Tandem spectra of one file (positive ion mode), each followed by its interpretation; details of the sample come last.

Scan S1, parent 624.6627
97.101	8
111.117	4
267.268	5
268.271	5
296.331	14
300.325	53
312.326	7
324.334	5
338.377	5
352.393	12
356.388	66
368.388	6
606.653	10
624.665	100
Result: Level 4: C41H85NO2 | [M+H]+. Elutes at 3943 s.
Annotated peaks: m/z 97.101 C7H13+; m/z 111.117 C8H15+; m/z 267.268 C18H35O+; m/z 296.331 C20H42N+; m/z 300.325 C19H42NO+; m/z 312.326 C20H42NO+; m/z 338.377 C23H48N+; m/z 352.393 C24H50N+; m/z 356.388 C23H50NO+; m/z 368.388 C24H50NO+; m/z 606.653 C41H84NO+ loss of H2O; m/z 624.665 C41H86NO2+ precursor

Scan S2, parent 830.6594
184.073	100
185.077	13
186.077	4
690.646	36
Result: Level 3: PC 39:1 | C47H92NO8P | [M+H]+. Elutes at 3941 s.
Annotated peaks: m/z 184.073 C5H15NO4P+

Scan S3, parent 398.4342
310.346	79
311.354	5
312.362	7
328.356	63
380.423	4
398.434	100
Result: The ion is C26H56NO+. Estimated probability 0.99. Elutes at 3948 s.
Annotated peaks: m/z 310.346 C21H44N+ loss of C5H12O; m/z 312.362 C21H46N+ loss of C5H10O; m/z 328.356 C21H46NO+ loss of C5H10; m/z 380.423 C26H54N+ loss of H2O; m/z 398.434 C26H56NO+ precursor

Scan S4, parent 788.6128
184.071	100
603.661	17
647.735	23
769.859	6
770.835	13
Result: Level 3: PC 36:1 | C44H86NO8P | [M+H]+. Only the total of carbons and double bonds is known. Elutes at 3919 s.

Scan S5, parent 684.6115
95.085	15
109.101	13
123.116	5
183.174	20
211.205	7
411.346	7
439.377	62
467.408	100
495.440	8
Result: Lipid: TG 38:0 (C41H78O6, [M+NH4]+). Elutes at 3930 s.
Annotated peaks: m/z 95.085 C7H11+; m/z 109.101 C8H13+; m/z 123.116 C9H15+; m/z 183.174 C12H23O+; m/z 211.205 C14H27O+; m/z 411.346 C25H47O4+; m/z 439.377 C27H51O4+; m/z 467.408 C29H55O4+; m/z 495.440 C31H59O4+

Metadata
Organism: Homo sapiens
MS platform: LTQ Orbitrap Velos
Method: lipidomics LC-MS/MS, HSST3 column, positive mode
Time: 0 h
Material: primary lung fibroblasts
Treatment: icMERS-CoV infection
Title: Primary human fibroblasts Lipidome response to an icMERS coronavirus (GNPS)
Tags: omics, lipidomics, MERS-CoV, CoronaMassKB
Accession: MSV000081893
